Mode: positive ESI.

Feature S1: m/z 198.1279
70.0657;0.083 <C4H8N+ (loss of C10H8)>
74.0970;0.448
81.0452;0.118
86.0968;0.114
91.0546;1.000 <C7H7+ (loss of C7H9N)>
100.0760;0.153
110.0714;0.089
111.0920;0.070
113.0822;0.082
154.1589;0.090
155.0922;0.073
160.0740;0.076
177.0081;0.081
198.1268;0.182 <C14H16N+ (precursor)>
Annotation?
The ion is C14H16N+. Eluted at 5.1 min.

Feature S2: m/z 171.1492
55.0549;0.160 <C4H7+ (loss of C5H12N2O)>
72.0449;0.899 <C3H6NO+ (loss of C6H13N)>
72.0815;0.072 <C4H10N+ (loss of C5H9NO)>
83.0609;0.045 <C4H7N2+ (loss of C5H12O)>
83.0860;0.201 <C6H11+ (loss of C3H8N2O)>
84.0447;0.120 <C4H6NO+ (loss of C5H13N)>
86.0968;0.135 <C5H12N+ (loss of C4H7NO)>
89.0713;0.792 <C3H9N2O+ (loss of C6H10)>
92.0498;0.456 <C6H6N+ (loss of C3H13NO)>
93.0576;0.622 <C6H7N+•>
98.0715;0.065
124.0868;0.093
130.0501;0.080
171.1489;1.000 <C9H19N2O+ (precursor)>
What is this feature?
Likely formula C9H18N2O ([M+H]+, ion C9H19N2O+). Eluted at 5.1 min.
Possible structures for C9H18N2O [M+H]+ (probability): 3-Cyclohexyl-1,1-dimethylurea, CN(C)C(=O)NC1CCCCC1 (36%); something else (64%)

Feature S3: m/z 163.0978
54.0345;0.900 <C3H4N+ (loss of C5H7N3)>
81.0452;0.658 <C4H5N2+ (loss of C4H6N2)>
82.0530;0.518
83.0244;0.101
83.0607;0.172 <C4H7N2+ (loss of C4H4N2)>
95.0607;0.152 <C5H7N2+ (loss of C3H4N2)>
120.0557;0.159 <C6H6N3+ (loss of C2H5N)>
121.0639;0.198 <C6H7N3+•>
122.0714;0.880 <C6H8N3+ (loss of C2H3N)>
123.0795;0.339 <C6H9N3+•>
124.0873;0.153 <C6H10N3+ (loss of C2HN)>
136.0869;0.225 <C7H10N3+ (loss of HCN)>
140.0816;0.169
163.0976;1.000 <C8H11N4+ (precursor)>
What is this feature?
The ion is C8H11N4+. Eluted at 5.1 min.

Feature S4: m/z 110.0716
56.0502;0.028 <C3H6N+ (loss of C2H2N2)>
68.0500;0.122 <C4H6N+ (loss of CH2N2)>
69.0453;0.184 <C3H5N2+ (loss of C2H3N)>
70.0657;0.206 <C4H8N+ (loss of CN2)>
82.0656;0.028
83.0607;0.073 <C4H7N2+ (loss of HCN)>
87.0044;0.044
88.0046;0.138
93.0452;0.033 <C5H5N2+ (loss of NH3)>
94.0655;0.027
97.0098;0.086
108.0557;0.035
108.0810;0.032
110.0715;1.000
Annotation?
The ion is C5H8N3+. Eluted at 5.1 min.

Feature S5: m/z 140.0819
56.0502;0.129 <C3H6N+ (loss of C3H4N2O)>
57.0454;0.083 <C2H5N2+ (loss of C4H5NO)>
58.0294;0.228 <C2H4NO+ (loss of C4H6N2)>
70.0657;0.135 <C4H8N+ (loss of C2H2N2O)>
71.0609;0.073 <C3H7N2+ (loss of C3H3NO)>
81.0452;0.067 <C4H5N2+ (loss of C2H5NO)>
95.0607;0.092 <C5H7N2+ (loss of CH3NO)>
97.0763;0.111 <C5H9N2+ (loss of HNCO)>
98.0716;1.000 <C4H8N3+ (loss of C2H2O)>
99.0556;0.246 <C4H7N2O+ (loss of C2H3N)>
116.9719;0.191
122.0713;0.520 <C6H8N3+ (loss of H2O)>
138.1023;0.203
140.0817;0.582 <C6H10N3O+ (precursor)>
What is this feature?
The ion is C6H10N3O+. Eluted at 5.1 min.

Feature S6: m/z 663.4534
57.0706;0.609
251.0462;0.166
327.0770;1.000 <C18H16O4P+>
328.0801;0.154
383.1400;0.585 <C22H24O4P+>
439.2022;0.700 <C26H32O4P+>
440.2065;0.185
495.2656;0.484 <C30H40O4P+ (loss of C12H24)>
496.2728;0.136 <C30H41O4P+•>
551.3277;0.624 <C34H48O4P+ (loss of C8H16)>
552.3290;0.192
607.3901;0.516 <C38H56O4P+ (loss of C4H8)>
608.3930;0.195
663.4503;0.171 <C42H64O4P+ (precursor)>
What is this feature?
[M+H]+ of C42H63O4P. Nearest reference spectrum Tris(2,4-di-tert-butylphenyl)phosphate, CC(C)(C)c1ccc(OP(=O)(Oc2ccc(C(C)(C)C)cc2C(C)(C)C)Oc2ccc(C(C)(C)C)cc2C(C)(C)C)c(C(C)(C)C)c1; the fit is partial, so an isomer is as likely. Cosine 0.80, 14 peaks. Eluted at 5.1 min.

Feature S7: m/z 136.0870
54.0346;0.102 <C3H4N+ (loss of C4H6N2)>
56.0502;0.234 <C3H6N+ (loss of C4H4N2)>
68.0500;0.233 <C4H6N+ (loss of C3H4N2)>
91.0546;0.148
93.0451;0.140 <C5H5N2+ (loss of C2H5N)>
95.0607;0.477 <C5H7N2+ (loss of C2H3N)>
96.0559;0.173 <C4H6N3+ (loss of C3H4)>
96.0686;0.257
97.0765;0.114 <C5H9N2+ (loss of C2HN)>
109.0762;0.435 <C6H9N2+ (loss of HCN)>
110.0715;0.194 <C5H8N3+ (loss of C2H2)>
119.0352;0.102
134.0712;0.221
136.0865;1.000 <C7H10N3+ (precursor)>
What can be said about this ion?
The ion is C7H10N3+. Eluted at 5.1 min.

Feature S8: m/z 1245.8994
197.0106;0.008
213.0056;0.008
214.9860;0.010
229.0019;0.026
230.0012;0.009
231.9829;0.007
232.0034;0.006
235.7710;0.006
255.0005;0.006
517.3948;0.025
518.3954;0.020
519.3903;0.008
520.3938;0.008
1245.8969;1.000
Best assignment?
No confident match or formula. Eluted at 5.1 min.

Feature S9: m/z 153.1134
68.0500;0.210 <C4H6N+ (loss of C3H7N3)>
70.0657;0.350 <C4H8N+ (loss of C3H5N3)>
83.0608;0.248 <C4H7N2+ (loss of C3H6N2)>
85.0764;0.221 <C4H9N2+ (loss of C3H4N2)>
95.0606;0.425 <C5H7N2+ (loss of C2H6N2)>
109.0761;0.250 <C6H9N2+ (loss of CH4N2)>
110.0714;0.852 <C5H8N3+ (loss of C2H5N)>
111.0203;0.241
111.0797;0.427
111.0916;0.433 <C6H11N2+ (loss of CH2N2)>
112.0872;1.000 <C5H10N3+ (loss of C2H3N)>
136.0867;0.318 <C7H10N3+ (loss of NH3)>
151.0973;0.207
153.1131;0.728 <C7H13N4+ (precursor)>
Best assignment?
The ion is C7H13N4+. Eluted at 5.1 min.

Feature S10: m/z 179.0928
56.0138;0.239 <C2H2NO+ (loss of C6H9N3)>
68.0500;0.155 <C4H6N+ (loss of C4H5N3O)>
88.0219;0.132
95.0607;0.353 <C5H7N2+ (loss of C3H4N2O)>
97.0399;0.170 <C4H5N2O+ (loss of C4H6N2)>
110.0714;0.229 <C5H8N3+ (loss of C3H3NO)>
116.9719;0.217
119.0492;0.138
122.0713;0.130 <C6H8N3+ (loss of C2H3NO)>
136.0867;0.328 <C7H10N3+ (loss of HNCO)>
137.0820;1.000 <C6H9N4+ (loss of C2H2O)>
138.1023;0.199
139.9878;0.133
179.0924;0.398 <C8H11N4O+ (precursor)>
What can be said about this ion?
The ion is C8H11N4O+. Eluted at 5.1 min.

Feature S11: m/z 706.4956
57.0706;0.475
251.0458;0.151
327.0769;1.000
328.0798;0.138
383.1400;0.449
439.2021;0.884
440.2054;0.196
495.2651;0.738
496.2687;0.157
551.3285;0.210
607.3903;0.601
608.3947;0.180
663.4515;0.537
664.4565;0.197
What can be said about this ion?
Unknown. Eluted at 5.1 min.

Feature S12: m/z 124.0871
56.0502;0.015 <C3H6N+ (loss of C3H4N2)>
68.0499;0.013 <C4H6N+ (loss of C2H4N2)>
70.0658;0.007 <C4H8N+ (loss of C2H2N2)>
80.0499;0.017 <C5H6N+ (loss of CH4N2)>
81.0450;0.024 <C4H5N2+ (loss of C2H5N)>
82.0530;0.015
82.0655;0.015 <C5H8N+ (loss of CH2N2)>
83.0607;0.121 <C4H7N2+ (loss of C2H3N)>
84.0446;0.006
84.0560;0.015 <C3H6N3+ (loss of C3H4)>
97.0764;0.006 <C5H9N2+ (loss of HCN)>
107.0604;0.037 <C6H7N2+ (loss of NH3)>
122.0710;0.026
124.0869;1.000 <C6H10N3+ (precursor)>
Identity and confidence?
The ion is C6H10N3+. Eluted at 5.2 min.

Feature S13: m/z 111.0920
54.0338;0.095 <C3H4N+ (loss of C3H7N)>
68.0500;0.183 <C4H6N+ (loss of C2H5N)>
69.0453;0.223 <C3H5N2+ (loss of C3H6)>
70.0293;0.101
70.0657;0.396 <C4H8N+ (loss of C2H3N)>
71.0608;0.125 <C3H7N2+ (loss of C3H4)>
83.0608;0.657 <C4H7N2+ (loss of C2H4)>
85.0764;0.068 <C4H9N2+ (loss of C2H2)>
88.0045;0.134
94.0652;0.064 <C6H8N+ (loss of NH3)>
95.0607;0.106 <C5H7N2+ (loss of CH4)>
97.0099;0.069
109.0762;0.119
111.0918;1.000 <C6H11N2+ (precursor)>
Identity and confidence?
The ion is C6H11N2+. Eluted at 5.2 min.

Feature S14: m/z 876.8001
67.0547;0.494 <C5H7+>
69.0705;0.242 <C5H9+>
71.0861;0.217 <C5H11+>
81.0703;0.502 <C6H9+>
83.0860;0.093 <C6H11+>
93.0702;0.090 <C7H9+>
95.0858;0.409 <C7H11+>
109.1016;0.167 <C8H13+>
575.5019;0.298 <C37H67O4+>
577.5189;1.000 <C37H69O4+>
578.5219;0.234
579.5327;0.244 <C37H71O4+>
603.5352;0.591 <C39H71O4+>
604.5369;0.230
What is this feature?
Level 3: TG 52:2 | C55H102O6 | [M+NH4]+. Eluted at 5.2 min.

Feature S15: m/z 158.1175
56.0502;0.313 <C3H6N+ (loss of C5H10O2)>
69.0704;0.219 <C5H9+ (loss of C3H7NO2)>
70.0657;0.145 <C4H8N+ (loss of C4H8O2)>
72.0813;0.178 <C4H10N+ (loss of C4H6O2)>
86.0968;0.700 <C5H12N+ (loss of C3H4O2)>
87.0556;0.078
90.9770;0.084
102.0552;0.210 <C4H8NO2+ (loss of C4H8)>
102.0916;0.068 <C5H12NO+ (loss of C3H4O)>
112.1122;1.000 <C7H14N+ (loss of CH2O2)>
113.1155;0.072
120.0558;0.073
130.1227;0.069 <C7H16NO+ (loss of CO)>
158.1172;0.202 <C8H16NO2+ (precursor)>
Which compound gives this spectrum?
Likely formula C8H15NO2 ([M+H]+, ion C8H16NO2+). Eluted at 5.2 min.
Possible structures for C8H15NO2 [M+H]+ (probability): 2-(ethenylamino)-4-methylpentanoic acid, C=CNC(CC(C)C)C(=O)O (13%); 2-methyl-4-(2-methylpropyl)-1,3-oxazolidin-5-one, CC(C)CC1NC(C)OC1=O (4%); something else (83%)

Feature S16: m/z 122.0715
54.0345;0.122 <C3H4N+ (loss of C3H4N2)>
56.0502;0.050 <C3H6N+ (loss of C3H2N2)>
68.0500;0.047 <C4H6N+ (loss of C2H2N2)>
80.0500;0.082 <C5H6N+ (loss of CH2N2)>
81.0452;0.586 <C4H5N2+ (loss of C2H3N)>
82.0530;0.723
83.0607;0.309 <C4H7N2+ (loss of C2HN)>
94.0653;0.053
95.0606;0.131 <C5H7N2+ (loss of HCN)>
105.0701;0.078
107.0606;0.118
120.0556;0.103
120.0806;0.062
122.0713;1.000 <C6H8N3+ (precursor)>
Best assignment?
The ion is C6H8N3+. Eluted at 5.2 min.

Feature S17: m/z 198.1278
70.0656;0.078 <C4H8N+ (loss of C10H8)>
72.0814;0.056 <C4H10N+ (loss of C10H6)>
74.0969;0.385
81.0451;0.095
85.0764;0.060
86.0968;0.085
91.0546;1.000 <C7H7+ (loss of C7H9N)>
92.0578;0.079
100.0760;0.136
110.0716;0.081
113.0822;0.093
154.1587;0.096
155.0925;0.058
198.1269;0.152 <C14H16N+ (precursor)>
What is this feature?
The ion is C14H16N+. Eluted at 5.2 min.

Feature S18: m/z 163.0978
54.0345;0.725 <C3H4N+ (loss of C5H7N3)>
81.0451;0.588 <C4H5N2+ (loss of C4H6N2)>
82.0529;0.496
83.0607;0.194 <C4H7N2+ (loss of C4H4N2)>
95.0607;0.174 <C5H7N2+ (loss of C3H4N2)>
120.0557;0.134 <C6H6N3+ (loss of C2H5N)>
121.0639;0.174 <C6H7N3+•>
122.0713;0.829 <C6H8N3+ (loss of C2H3N)>
123.0794;0.396 <C6H9N3+•>
124.0868;0.130 <C6H10N3+ (loss of C2HN)>
136.0868;0.227 <C7H10N3+ (loss of HCN)>
140.0817;0.130
161.0816;0.129
163.0975;1.000 <C8H11N4+ (precursor)>
Annotation?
The ion is C8H11N4+. Eluted at 5.3 min.

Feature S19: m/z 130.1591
56.0502;0.032
57.0706;0.044 <C4H9+ (loss of C4H11N)>
69.0704;0.054 <C5H9+ (loss of C3H11N)>
70.0657;0.033
72.0814;0.057 <C4H10N+ (loss of C4H10)>
74.0969;0.050 <C4H12N+ (loss of C4H8)>
84.0448;0.662
84.0812;0.052
85.0479;0.032
86.0968;1.000 <C5H12N+ (loss of C3H8)>
111.0916;0.032
130.1589;0.207 <C8H20N+ (precursor)>
Best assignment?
The ion is C8H20N+. Eluted at 5.3 min.

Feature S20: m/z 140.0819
56.0502;0.133 <C3H6N+ (loss of C3H4N2O)>
57.0454;0.125 <C2H5N2+ (loss of C4H5NO)>
58.0294;0.265 <C2H4NO+ (loss of C4H6N2)>
70.0657;0.132 <C4H8N+ (loss of C2H2N2O)>
71.0610;0.090 <C3H7N2+ (loss of C3H3NO)>
81.0452;0.051 <C4H5N2+ (loss of C2H5NO)>
95.0607;0.086 <C5H7N2+ (loss of CH3NO)>
97.0763;0.096 <C5H9N2+ (loss of HNCO)>
98.0716;1.000 <C4H8N3+ (loss of C2H2O)>
99.0556;0.179 <C4H7N2O+ (loss of C2H3N)>
116.9719;0.200
122.0713;0.484 <C6H8N3+ (loss of H2O)>
138.1022;0.124
140.0817;0.392 <C6H10N3O+ (precursor)>
Which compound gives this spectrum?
The ion is C6H10N3O+. Eluted at 5.3 min.

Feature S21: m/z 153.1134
68.0500;0.264 <C4H6N+ (loss of C3H7N3)>
70.0657;0.408 <C4H8N+ (loss of C3H5N3)>
83.0607;0.241 <C4H7N2+ (loss of C3H6N2)>
95.0606;0.443 <C5H7N2+ (loss of C2H6N2)>
109.0761;0.321 <C6H9N2+ (loss of CH4N2)>
110.0714;0.875 <C5H8N3+ (loss of C2H5N)>
111.0203;0.288
111.0796;0.471
111.0916;0.505 <C6H11N2+ (loss of CH2N2)>
112.0872;1.000 <C5H10N3+ (loss of C2H3N)>
124.0870;0.251 <C6H10N3+ (loss of CH3N)>
136.0867;0.369 <C7H10N3+ (loss of NH3)>
151.0973;0.275
153.1132;0.817 <C7H13N4+ (precursor)>
Best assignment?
The ion is C7H13N4+. Eluted at 5.3 min.

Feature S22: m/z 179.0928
56.0138;0.222 <C2H2NO+ (loss of C6H9N3)>
68.0500;0.218 <C4H6N+ (loss of C4H5N3O)>
88.0219;0.167
95.0607;0.470 <C5H7N2+ (loss of C3H4N2O)>
97.0399;0.150 <C4H5N2O+ (loss of C4H6N2)>
97.0763;0.187 <C5H9N2+ (loss of C3H2N2O)>
110.0714;0.291 <C5H8N3+ (loss of C3H3NO)>
116.9720;0.236
119.0493;0.161
136.0867;0.390 <C7H10N3+ (loss of HNCO)>
137.0820;1.000 <C6H9N4+ (loss of C2H2O)>
138.1021;0.207
139.9877;0.150
179.0927;0.247 <C8H11N4O+ (precursor)>
What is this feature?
The ion is C8H11N4O+. Eluted at 5.3 min.

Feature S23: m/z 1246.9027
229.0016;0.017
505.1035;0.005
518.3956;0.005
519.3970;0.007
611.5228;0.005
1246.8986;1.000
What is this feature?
No confident match or formula. Eluted at 5.3 min.

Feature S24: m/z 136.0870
54.0346;0.113 <C3H4N+ (loss of C4H6N2)>
56.0502;0.229 <C3H6N+ (loss of C4H4N2)>
68.0500;0.194 <C4H6N+ (loss of C3H4N2)>
81.0452;0.086 <C4H5N2+ (loss of C3H5N)>
91.0545;0.117
93.0451;0.126 <C5H5N2+ (loss of C2H5N)>
95.0607;0.433 <C5H7N2+ (loss of C2H3N)>
96.0559;0.193 <C4H6N3+ (loss of C3H4)>
96.0686;0.278
97.0765;0.109 <C5H9N2+ (loss of C2HN)>
109.0762;0.440 <C6H9N2+ (loss of HCN)>
110.0715;0.143 <C5H8N3+ (loss of C2H2)>
134.0712;0.205
136.0866;1.000 <C7H10N3+ (precursor)>
Identity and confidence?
The ion is C7H10N3+. Eluted at 5.3 min.

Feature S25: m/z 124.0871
56.0502;0.012 <C3H6N+ (loss of C3H4N2)>
68.0502;0.006 <C4H6N+ (loss of C2H4N2)>
80.0499;0.012 <C5H6N+ (loss of CH4N2)>
81.0452;0.029 <C4H5N2+ (loss of C2H5N)>
82.0531;0.036
82.0657;0.012 <C5H8N+ (loss of CH2N2)>
83.0608;0.122 <C4H7N2+ (loss of C2H3N)>
84.0448;0.015
84.0561;0.011 <C3H6N3+ (loss of C3H4)>
97.0765;0.010 <C5H9N2+ (loss of HCN)>
107.0604;0.029 <C6H7N2+ (loss of NH3)>
122.0715;0.030
124.0869;1.000 <C6H10N3+ (precursor)>
Annotation?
The ion is C6H10N3+. Eluted at 5.3 min.

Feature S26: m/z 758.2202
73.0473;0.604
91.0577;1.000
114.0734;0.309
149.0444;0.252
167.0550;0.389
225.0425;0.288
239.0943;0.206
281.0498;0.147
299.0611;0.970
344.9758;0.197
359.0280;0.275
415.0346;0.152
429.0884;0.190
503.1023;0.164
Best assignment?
No annotation. Eluted at 5.4 min.

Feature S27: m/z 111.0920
54.0340;0.043 <C3H4N+ (loss of C3H7N)>
68.0500;0.160 <C4H6N+ (loss of C2H5N)>
69.0453;0.185 <C3H5N2+ (loss of C3H6)>
70.0289;0.032
70.0657;0.390 <C4H8N+ (loss of C2H3N)>
71.0609;0.086 <C3H7N2+ (loss of C3H4)>
83.0608;0.402 <C4H7N2+ (loss of C2H4)>
85.0765;0.073 <C4H9N2+ (loss of C2H2)>
87.0041;0.032
88.0046;0.092
95.0607;0.094 <C5H7N2+ (loss of CH4)>
97.0097;0.033
109.0761;0.117
111.0918;1.000 <C6H11N2+ (precursor)>
Identity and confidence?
The ion is C6H11N2+. Eluted at 5.4 min.

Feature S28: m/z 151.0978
67.0297;1.000 <C3H3N2+ (loss of C4H8N2)>
68.0500;0.280 <C4H6N+ (loss of C3H5N3)>
88.0046;0.157
95.0607;0.169 <C5H7N2+ (loss of C2H4N2)>
109.0764;0.362 <C6H9N2+ (loss of CH2N2)>
110.0715;0.679 <C5H8N3+ (loss of C2H3N)>
110.0837;0.230
111.0204;0.208
111.0794;0.581
112.0874;0.174 <C5H10N3+ (loss of C2HN)>
122.0714;0.193 <C6H8N3+ (loss of CH3N)>
124.0869;0.226 <C6H10N3+ (loss of HCN)>
149.0818;0.322
151.0976;0.505 <C7H11N4+ (precursor)>
What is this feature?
The ion is C7H11N4+. Eluted at 5.4 min.

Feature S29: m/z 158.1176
56.0502;0.290 <C3H6N+ (loss of C5H10O2)>
69.0704;0.218 <C5H9+ (loss of C3H7NO2)>
70.0657;0.151 <C4H8N+ (loss of C4H8O2)>
72.0813;0.149 <C4H10N+ (loss of C4H6O2)>
86.0968;0.749 <C5H12N+ (loss of C3H4O2)>
87.0556;0.072
90.9770;0.129
102.0552;0.204 <C4H8NO2+ (loss of C4H8)>
102.0916;0.077 <C5H12NO+ (loss of C3H4O)>
112.1122;1.000 <C7H14N+ (loss of CH2O2)>
113.1155;0.075
120.0556;0.076
130.1226;0.068 <C7H16NO+ (loss of CO)>
158.1173;0.221 <C8H16NO2+ (precursor)>
Identity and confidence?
Likely formula C8H15NO2 ([M+H]+, ion C8H16NO2+). Eluted at 5.4 min.
Possible structures for C8H15NO2 [M+H]+ (probability): 2-(ethenylamino)-4-methylpentanoic acid, C=CNC(CC(C)C)C(=O)O (13%); 2-methyl-4-(2-methylpropyl)-1,3-oxazolidin-5-one, CC(C)CC1NC(C)OC1=O (4%); something else (83%)

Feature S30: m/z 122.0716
54.0346;0.112 <C3H4N+ (loss of C3H4N2)>
56.0502;0.063 <C3H6N+ (loss of C3H2N2)>
68.0501;0.052 <C4H6N+ (loss of C2H2N2)>
80.0499;0.104 <C5H6N+ (loss of CH2N2)>
81.0452;0.521 <C4H5N2+ (loss of C2H3N)>
82.0530;0.687
83.0608;0.575 <C4H7N2+ (loss of C2HN)>
94.0654;0.078
95.0607;0.151 <C5H7N2+ (loss of HCN)>
105.0702;0.103
107.0606;0.175
120.0557;0.112
120.0808;0.085
122.0714;1.000 <C6H8N3+ (precursor)>
What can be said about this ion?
The ion is C6H8N3+. Eluted at 5.4 min.

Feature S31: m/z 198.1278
70.0657;0.057 <C4H8N+ (loss of C10H8)>
74.0969;0.232
81.0452;0.061
86.0968;0.052
91.0546;1.000 <C7H7+ (loss of C7H9N)>
92.0580;0.070
100.0760;0.073
110.0714;0.057
113.0822;0.052
151.0974;0.036
154.1588;0.048
177.0080;0.057
181.1005;0.043 <C14H13+ (loss of NH3)>
198.1271;0.131 <C14H16N+ (precursor)>
Annotation?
The ion is C14H16N+. Eluted at 5.4 min.

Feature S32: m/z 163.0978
54.0345;0.607 <C3H4N+ (loss of C5H7N3)>
81.0452;0.501 <C4H5N2+ (loss of C4H6N2)>
82.0530;0.350
83.0608;0.235 <C4H7N2+ (loss of C4H4N2)>
120.0559;0.122 <C6H6N3+ (loss of C2H5N)>
121.0638;0.183 <C6H7N3+•>
122.0714;0.778 <C6H8N3+ (loss of C2H3N)>
123.0795;0.312 <C6H9N3+•>
124.0874;0.138 <C6H10N3+ (loss of C2HN)>
136.0868;0.210 <C7H10N3+ (loss of HCN)>
140.0816;0.152
148.0867;0.113
161.0820;0.109
163.0975;1.000 <C8H11N4+ (precursor)>
Best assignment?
The ion is C8H11N4+. Eluted at 5.4 min.

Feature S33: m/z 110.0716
56.0501;0.027 <C3H6N+ (loss of C2H2N2)>
68.0501;0.121 <C4H6N+ (loss of CH2N2)>
69.0453;0.163 <C3H5N2+ (loss of C2H3N)>
70.0657;0.182 <C4H8N+ (loss of CN2)>
71.0610;0.018 <C3H7N2+ (loss of C2HN)>
82.0653;0.028
83.0608;0.052 <C4H7N2+ (loss of HCN)>
87.0044;0.060
88.0046;0.099
93.0451;0.038 <C5H5N2+ (loss of NH3)>
97.0097;0.061
108.0560;0.028
108.0811;0.025
110.0715;1.000
Which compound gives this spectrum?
The ion is C5H8N3+. Eluted at 5.4 min.

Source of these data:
Instrument: Q Exactive Plus
Method: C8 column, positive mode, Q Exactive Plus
Run type: pooled QC
Study: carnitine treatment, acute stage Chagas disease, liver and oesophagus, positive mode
